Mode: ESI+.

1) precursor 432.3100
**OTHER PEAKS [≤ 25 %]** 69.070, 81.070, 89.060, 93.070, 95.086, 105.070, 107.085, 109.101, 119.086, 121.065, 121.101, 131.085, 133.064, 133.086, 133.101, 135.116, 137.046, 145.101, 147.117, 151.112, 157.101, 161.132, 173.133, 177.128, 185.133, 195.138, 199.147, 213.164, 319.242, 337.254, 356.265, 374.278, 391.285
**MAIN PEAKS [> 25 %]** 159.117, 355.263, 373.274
Ion formula C26H42NO4+; adduct and structure open. Another ion of the same compound would help confirm this. (p = 0.97). Observed at 218 s.
Peak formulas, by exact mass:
- 69.070: C5H9+
- 81.070: C6H9+
- 93.070: C7H9+
- 95.086: C7H11+
- 105.070: C8H9+
- 107.085: C8H11+
- 109.101: C8H13+
- 119.086: C9H11+
- 121.065: C8H9O+
- 121.101: C9H13+
- 131.085: C10H11+
- 133.064: C9H9O+
- 133.101: C10H13+
- 135.116: C10H15+
- 145.101: C11H13+
- 147.117: C11H15+
- 151.112: C10H15O+
- 157.101: C12H13+
- 159.117: C12H15+
- 161.132: C12H17+
- 173.133: C13H17+
- 177.128: C12H17O+
- 185.133: C14H17+
- 195.138: C12H19O2+
- 213.164: C16H21+
- 319.242: C24H31+
- 337.254: C24H33O+
- 355.263: C24H35O2+
- 373.274: C24H37O3+
- 391.285: C24H39O4+

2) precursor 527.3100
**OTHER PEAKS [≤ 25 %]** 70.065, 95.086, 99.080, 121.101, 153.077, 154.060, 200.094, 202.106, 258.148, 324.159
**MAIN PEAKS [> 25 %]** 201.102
Not annotated. Observed at 212 s.

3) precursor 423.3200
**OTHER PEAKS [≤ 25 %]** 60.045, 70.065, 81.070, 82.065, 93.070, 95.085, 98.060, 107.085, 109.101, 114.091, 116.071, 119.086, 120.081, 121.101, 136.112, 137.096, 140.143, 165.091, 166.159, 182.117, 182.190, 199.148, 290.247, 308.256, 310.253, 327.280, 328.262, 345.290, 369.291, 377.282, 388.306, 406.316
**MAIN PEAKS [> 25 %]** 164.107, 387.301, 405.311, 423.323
Ion formula C24H43N2O4+; adduct and structure open. (p = 0.99). Observed at 210 s.
Peak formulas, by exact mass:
- 60.045: C2H6NO+
- 70.065: C4H8N+
- 81.070: C6H9+
- 82.065: C5H8N+
- 93.070: C7H9+
- 95.085: C7H11+
- 98.060: C5H8NO+
- 107.085: C8H11+
- 109.101: C8H13+
- 114.091: C6H12NO+
- 116.071: C5H10NO2+
- 119.086: C9H11+
- 120.081: C8H10N+
- 121.101: C9H13+
- 136.112: C9H14N+
- 137.096: C9H13O+
- 140.143: C9H18N+
- 164.107: C10H14NO+
- 165.091: C10H13O2+
- 166.159: C11H20N+
- 182.117: C10H16NO2+
- 182.190: C12H24N+
- 199.148: C15H19+
- 290.247: C19H32NO+
- 308.256: C19H34NO2+
- 310.253: C22H32N+
- 327.280: C22H35N2+
- 328.262: C22H34NO+
- 345.290: C22H37N2O+
- 369.291: C24H37N2O+
- 377.282: C22H37N2O3+
- 387.301: C24H39N2O2+
- 405.311: C24H41N2O3+
- 423.323: C24H43N2O4+ (precursor)

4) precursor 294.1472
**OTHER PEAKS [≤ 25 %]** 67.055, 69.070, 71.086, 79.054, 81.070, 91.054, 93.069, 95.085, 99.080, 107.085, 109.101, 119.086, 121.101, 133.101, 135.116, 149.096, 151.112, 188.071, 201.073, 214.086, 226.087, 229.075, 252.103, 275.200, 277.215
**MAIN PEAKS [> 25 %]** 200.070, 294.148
Likely formula C19H19NO2 ([M+H]+, ion C19H20NO2+). Likely class: Pyridines and derivatives. (p = 0.94). Observed at 222 s.
Peak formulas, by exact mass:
- 67.055: C5H7+
- 71.086: C5H11+
- 81.070: C6H9+
- 91.054: C7H7+
- 93.069: C7H9+
- 95.085: C7H11+
- 99.080: C6H11O+
- 107.085: C8H11+
- 121.101: C9H13+
- 135.116: C10H15+
- 149.096: C10H13O+
- 151.112: C10H15O+
- 188.071: C11H10NO2+
- 200.070: C12H10NO2+
- 214.086: C13H12NO2+
- 226.087: C14H12NO2+
- 252.103: C16H14NO2+
- 294.148: C19H20NO2+ (precursor)
Candidates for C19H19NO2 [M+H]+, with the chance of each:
- Citridone A, CC1=CC2(C)Oc3c(-c4ccccc4)c[nH]c(=O)c3C2C1C, p=12%
- tersone E, CC1=CC2(C)Oc3ncc(-c4ccccc4)c(O)c3C2C1C, p=7%
- none of these, p=81%

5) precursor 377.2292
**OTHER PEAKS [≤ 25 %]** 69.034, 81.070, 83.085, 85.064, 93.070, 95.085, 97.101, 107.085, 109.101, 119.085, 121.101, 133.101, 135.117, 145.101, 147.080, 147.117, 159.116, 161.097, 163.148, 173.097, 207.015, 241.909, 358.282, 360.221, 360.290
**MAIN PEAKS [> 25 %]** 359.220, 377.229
Likely formula C20H34O5 ([M+Na]+, ion C20H34NaO5+). (p = 0.93). Observed at 215 s.
Peak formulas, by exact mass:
- 81.070: C6H9+
- 83.085: C6H11+
- 93.070: C7H9+
- 95.085: C7H11+
- 97.101: C7H13+
- 107.085: C8H11+
- 109.101: C8H13+
- 119.085: C9H11+
- 121.101: C9H13+
- 133.101: C10H13+
- 135.117: C10H15+
- 145.101: C11H13+
- 147.080: C10H11O+
- 147.117: C11H15+
- 159.116: C12H15+
- 163.148: C12H19+
- 173.097: C12H13O+
- 359.220: C20H32NaO4+
- 377.229: C20H34NaO5+ (precursor)
Candidates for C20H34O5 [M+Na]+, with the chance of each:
- dinoprost, CCCCCC(O)C=CC1C(O)CC(O)C1CC=CCCCC(=O)O, p=30%
- 5-F2c-IsoP, CCCCCC=CCC1C(O)CC(O)C1C=CC(O)CCCC(=O)O, p=6%
- none of these, p=64%

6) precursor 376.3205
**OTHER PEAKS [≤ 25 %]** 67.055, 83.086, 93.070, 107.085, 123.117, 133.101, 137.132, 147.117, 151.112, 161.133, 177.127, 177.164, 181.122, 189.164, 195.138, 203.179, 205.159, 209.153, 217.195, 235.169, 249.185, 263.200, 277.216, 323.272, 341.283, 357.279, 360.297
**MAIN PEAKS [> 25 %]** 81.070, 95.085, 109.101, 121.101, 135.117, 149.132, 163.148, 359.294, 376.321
Ion formula C24H42NO2+; adduct and structure open. Likely class: Steroids and steroid derivatives. (p = 1.00). Observed at 208 s.
Peak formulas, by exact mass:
- 67.055: C5H7+
- 81.070: C6H9+
- 83.086: C6H11+
- 93.070: C7H9+
- 95.085: C7H11+
- 107.085: C8H11+
- 109.101: C8H13+
- 121.101: C9H13+
- 123.117: C9H15+
- 133.101: C10H13+
- 135.117: C10H15+
- 137.132: C10H17+
- 147.117: C11H15+
- 149.132: C11H17+
- 151.112: C10H15O+
- 161.133: C12H17+
- 163.148: C12H19+
- 177.127: C12H17O+
- 177.164: C13H21+
- 181.122: C11H17O2+
- 189.164: C14H21+
- 195.138: C12H19O2+
- 203.179: C15H23+
- 205.159: C14H21O+
- 209.153: C13H21O2+
- 217.195: C16H25+
- 235.169: C15H23O2+
- 249.185: C16H25O2+
- 263.200: C17H27O2+
- 277.216: C18H29O2+
- 323.272: C24H35+
- 341.283: C24H37O+
- 359.294: C24H39O2+
- 376.321: C24H42NO2+ (precursor)

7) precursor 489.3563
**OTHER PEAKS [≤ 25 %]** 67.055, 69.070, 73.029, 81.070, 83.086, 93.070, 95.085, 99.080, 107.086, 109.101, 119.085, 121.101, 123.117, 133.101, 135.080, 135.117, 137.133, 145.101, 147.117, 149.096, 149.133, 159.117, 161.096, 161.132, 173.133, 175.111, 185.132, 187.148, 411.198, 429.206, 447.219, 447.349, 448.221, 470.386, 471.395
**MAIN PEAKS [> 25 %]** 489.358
Ion formula C30H49O5+; adduct and structure open. (p = 0.99). Observed at 212 s.
Peak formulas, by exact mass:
- 67.055: C5H7+
- 69.070: C5H9+
- 73.029: C3H5O2+
- 81.070: C6H9+
- 83.086: C6H11+
- 93.070: C7H9+
- 95.085: C7H11+
- 99.080: C6H11O+
- 107.086: C8H11+
- 109.101: C8H13+
- 119.085: C9H11+
- 121.101: C9H13+
- 123.117: C9H15+
- 133.101: C10H13+
- 135.080: C9H11O+
- 135.117: C10H15+
- 137.133: C10H17+
- 145.101: C11H13+
- 147.117: C11H15+
- 149.096: C10H13O+
- 149.133: C11H17+
- 159.117: C12H15+
- 161.096: C11H13O+
- 161.132: C12H17+
- 173.133: C13H17+
- 175.111: C12H15O+
- 185.132: C14H17+
- 187.148: C14H19+
- 447.349: C28H47O4+
- 489.358: C30H49O5+ (precursor)

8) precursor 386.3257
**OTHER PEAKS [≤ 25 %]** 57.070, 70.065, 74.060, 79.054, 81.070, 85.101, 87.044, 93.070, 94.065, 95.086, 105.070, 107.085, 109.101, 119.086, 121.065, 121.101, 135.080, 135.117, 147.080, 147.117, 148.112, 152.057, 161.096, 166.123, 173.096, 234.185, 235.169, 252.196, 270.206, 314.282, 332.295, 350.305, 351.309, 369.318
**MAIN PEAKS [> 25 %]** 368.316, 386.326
Tentative composition C22H44NO4+. (p = 0.85). Observed at 211 s.
Peak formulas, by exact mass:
- 57.070: C4H9+
- 70.065: C4H8N+
- 74.060: C3H8NO+
- 79.054: C6H7+
- 81.070: C6H9+
- 85.101: C6H13+
- 87.044: C4H7O2+
- 93.070: C7H9+
- 94.065: C6H8N+
- 95.086: C7H11+
- 105.070: C8H9+
- 107.085: C8H11+
- 109.101: C8H13+
- 119.086: C9H11+
- 121.065: C8H9O+
- 121.101: C9H13+
- 135.080: C9H11O+
- 135.117: C10H15+
- 147.080: C10H11O+
- 147.117: C11H15+
- 148.112: C10H14N+
- 161.096: C11H13O+
- 166.123: C10H16NO+
- 173.096: C12H13O+
- 270.206: C15H28NO3+
- 332.295: C22H38NO+
- 350.305: C22H40NO2+
- 368.316: C22H42NO3+
- 386.326: C22H44NO4+ (precursor)

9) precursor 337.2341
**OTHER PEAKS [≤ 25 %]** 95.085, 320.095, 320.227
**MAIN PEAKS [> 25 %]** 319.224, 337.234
Likely formula C18H34O4 ([M+Na]+, ion C18H34NaO4+). (p = 0.97). Observed at 203 s.
Peak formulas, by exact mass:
- 319.224: C18H32NaO3+
- 337.234: C18H34NaO4+ (precursor)

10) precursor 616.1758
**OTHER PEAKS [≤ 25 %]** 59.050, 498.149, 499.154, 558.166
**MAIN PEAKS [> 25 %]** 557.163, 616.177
No confident match or formula. Observed at 224 s.

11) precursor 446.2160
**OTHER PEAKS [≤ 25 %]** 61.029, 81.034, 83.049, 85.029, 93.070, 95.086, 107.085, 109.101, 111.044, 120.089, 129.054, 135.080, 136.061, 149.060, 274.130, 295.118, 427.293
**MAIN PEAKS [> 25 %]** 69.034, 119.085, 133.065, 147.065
Not annotated. Observed at 210 s.

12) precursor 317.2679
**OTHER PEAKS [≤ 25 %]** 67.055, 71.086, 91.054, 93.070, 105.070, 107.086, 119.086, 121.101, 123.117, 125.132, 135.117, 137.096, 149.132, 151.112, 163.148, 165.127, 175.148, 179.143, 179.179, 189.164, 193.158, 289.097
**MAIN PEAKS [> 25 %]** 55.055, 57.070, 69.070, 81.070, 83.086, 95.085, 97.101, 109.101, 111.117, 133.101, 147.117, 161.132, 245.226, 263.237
Likely formula C18H36O4 ([M+H]+, ion C18H37O4+). Likely class: Fatty Acyls. (p = 0.97). Observed at 226 s.
Peak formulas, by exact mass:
- 55.055: C4H7+
- 57.070: C4H9+
- 67.055: C5H7+
- 69.070: C5H9+
- 71.086: C5H11+
- 81.070: C6H9+
- 83.086: C6H11+
- 91.054: C7H7+
- 93.070: C7H9+
- 95.085: C7H11+
- 97.101: C7H13+
- 105.070: C8H9+
- 107.086: C8H11+
- 109.101: C8H13+
- 111.117: C8H15+
- 119.086: C9H11+
- 121.101: C9H13+
- 123.117: C9H15+
- 125.132: C9H17+
- 133.101: C10H13+
- 135.117: C10H15+
- 137.096: C9H13O+
- 147.117: C11H15+
- 149.132: C11H17+
- 151.112: C10H15O+
- 161.132: C12H17+
- 163.148: C12H19+
- 165.127: C11H17O+
- 245.226: C18H29+
- 263.237: C18H31O+

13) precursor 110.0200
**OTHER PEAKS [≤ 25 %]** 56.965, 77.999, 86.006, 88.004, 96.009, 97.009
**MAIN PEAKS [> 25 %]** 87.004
Unassigned. Observed at 201 s.

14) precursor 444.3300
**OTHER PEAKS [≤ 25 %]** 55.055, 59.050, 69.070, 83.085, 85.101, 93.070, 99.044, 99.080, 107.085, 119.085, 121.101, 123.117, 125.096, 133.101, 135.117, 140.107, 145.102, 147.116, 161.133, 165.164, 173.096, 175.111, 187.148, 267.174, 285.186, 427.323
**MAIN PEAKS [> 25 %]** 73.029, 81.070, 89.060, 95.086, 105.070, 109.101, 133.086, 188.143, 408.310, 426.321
Tentative composition C24H46NO6+. (p = 0.55). Observed at 215 s.
Peak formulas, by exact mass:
- 55.055: C4H7+
- 59.050: C3H7O+
- 69.070: C5H9+
- 73.029: C3H5O2+
- 81.070: C6H9+
- 83.085: C6H11+
- 85.101: C6H13+
- 93.070: C7H9+
- 95.086: C7H11+
- 99.044: C5H7O2+
- 99.080: C6H11O+
- 105.070: C8H9+
- 107.085: C8H11+
- 109.101: C8H13+
- 119.085: C9H11+
- 121.101: C9H13+
- 123.117: C9H15+
- 125.096: C8H13O+
- 133.101: C10H13+
- 135.117: C10H15+
- 140.107: C8H14NO+
- 145.102: C11H13+
- 147.116: C11H15+
- 161.133: C12H17+
- 165.164: C12H21+
- 173.096: C12H13O+
- 175.111: C12H15O+
- 187.148: C14H19+
- 188.143: C13H18N+
- 408.310: C24H42NO4+
- 426.321: C24H44NO5+

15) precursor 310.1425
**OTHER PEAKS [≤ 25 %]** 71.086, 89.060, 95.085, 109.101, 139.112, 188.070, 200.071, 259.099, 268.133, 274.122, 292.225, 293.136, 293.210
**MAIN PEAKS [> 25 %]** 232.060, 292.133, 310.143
Likely formula C19H19NO3 ([M+H]+, ion C19H20NO3+). Likely class: Pyridines and derivatives. (p = 0.94). Observed at 202 s.
Peak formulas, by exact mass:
- 95.085: C7H11+
- 200.071: C12H10NO2+
- 268.133: C17H18NO2+
- 274.122: C19H16NO+
- 292.133: C19H18NO2+
- 310.143: C19H20NO3+ (precursor)

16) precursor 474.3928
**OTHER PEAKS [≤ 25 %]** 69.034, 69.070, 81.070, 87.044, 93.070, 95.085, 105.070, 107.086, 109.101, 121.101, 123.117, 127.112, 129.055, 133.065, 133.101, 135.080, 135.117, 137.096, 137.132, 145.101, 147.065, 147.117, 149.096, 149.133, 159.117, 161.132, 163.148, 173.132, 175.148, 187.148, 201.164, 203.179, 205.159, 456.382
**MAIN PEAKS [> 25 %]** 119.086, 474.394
Ion formula C30H52NO3+; adduct and structure open. (p = 1.00). Observed at 208 s.
Peak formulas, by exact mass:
- 69.034: C4H5O+
- 69.070: C5H9+
- 81.070: C6H9+
- 87.044: C4H7O2+
- 93.070: C7H9+
- 95.085: C7H11+
- 105.070: C8H9+
- 107.086: C8H11+
- 109.101: C8H13+
- 119.086: C9H11+
- 121.101: C9H13+
- 123.117: C9H15+
- 127.112: C8H15O+
- 129.055: C6H9O3+
- 133.065: C9H9O+
- 133.101: C10H13+
- 135.080: C9H11O+
- 135.117: C10H15+
- 137.096: C9H13O+
- 137.132: C10H17+
- 145.101: C11H13+
- 147.117: C11H15+
- 149.096: C10H13O+
- 149.133: C11H17+
- 159.117: C12H15+
- 161.132: C12H17+
- 163.148: C12H19+
- 173.132: C13H17+
- 175.148: C13H19+
- 187.148: C14H19+
- 201.164: C15H21+
- 203.179: C15H23+
- 205.159: C14H21O+
- 456.382: C30H50NO2+
- 474.394: C30H52NO3+ (precursor)

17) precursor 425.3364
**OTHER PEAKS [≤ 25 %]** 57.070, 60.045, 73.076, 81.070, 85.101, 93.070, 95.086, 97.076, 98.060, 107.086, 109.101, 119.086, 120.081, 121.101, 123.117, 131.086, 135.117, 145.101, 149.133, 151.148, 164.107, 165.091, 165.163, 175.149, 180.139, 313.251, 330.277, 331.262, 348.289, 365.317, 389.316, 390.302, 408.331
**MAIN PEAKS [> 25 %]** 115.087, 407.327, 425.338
Likely formula C24H44N2O4 ([M+H]+, ion C24H45N2O4+). (p = 0.82). Observed at 215 s.
Peak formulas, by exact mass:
- 73.076: C3H9N2+
- 81.070: C6H9+
- 85.101: C6H13+
- 93.070: C7H9+
- 95.086: C7H11+
- 97.076: C5H9N2+
- 98.060: C5H8NO+
- 107.086: C8H11+
- 109.101: C8H13+
- 115.087: C5H11N2O+
- 119.086: C9H11+
- 120.081: C8H10N+
- 121.101: C9H13+
- 164.107: C10H14NO+
- 165.163: C12H21+
- 313.251: C22H33O+
- 331.262: C22H35O2+
- 348.289: C22H38NO2+
- 365.317: C22H41N2O2+
- 389.316: C24H41N2O2+
- 390.302: C24H40NO3+
- 407.327: C24H43N2O3+
- 425.338: C24H45N2O4+ (precursor)

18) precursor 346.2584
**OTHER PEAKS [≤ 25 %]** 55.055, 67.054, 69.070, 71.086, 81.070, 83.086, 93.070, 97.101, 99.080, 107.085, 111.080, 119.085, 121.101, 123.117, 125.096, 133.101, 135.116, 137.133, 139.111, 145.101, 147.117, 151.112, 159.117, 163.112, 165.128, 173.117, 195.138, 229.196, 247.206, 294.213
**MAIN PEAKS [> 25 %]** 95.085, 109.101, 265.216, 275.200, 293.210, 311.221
Level 3: related to the [M+NH4]+ ion of alprostadil, CCCCCC(O)C=CC1C(O)CC(=O)C1CCCCCCC(=O)O, with -C2H2 (-26.0157 Da). That gives C18H32O5 ([M+NH4]+). The scaffold is a hypothesis. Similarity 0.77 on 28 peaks. Observed at 218 s.
Peak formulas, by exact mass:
- 55.055: C4H7+
- 67.054: C5H7+
- 69.070: C5H9+
- 81.070: C6H9+
- 83.086: C6H11+
- 93.070: C7H9+
- 95.085: C7H11+
- 97.101: C7H13+
- 107.085: C8H11+
- 109.101: C8H13+
- 111.080: C7H11O+
- 119.085: C9H11+
- 121.101: C9H13+
- 123.117: C9H15+
- 133.101: C10H13+
- 135.116: C10H15+
- 145.101: C11H13+
- 147.117: C11H15+
- 151.112: C10H15O+
- 159.117: C12H15+
- 163.112: C11H15O+
- 229.196: C17H25+
- 247.206: C17H27O+
- 265.216: C17H29O2+
- 275.200: C18H27O2+
- 293.210: C18H29O3+
- 311.221: C18H31O4+

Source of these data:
Source given for the study: environmental samples
Acquired on: Q Exactive
Preparation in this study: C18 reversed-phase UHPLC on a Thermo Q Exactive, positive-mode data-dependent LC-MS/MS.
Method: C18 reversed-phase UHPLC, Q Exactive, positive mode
Dataset: EMP 500 Metabolomics
Tags: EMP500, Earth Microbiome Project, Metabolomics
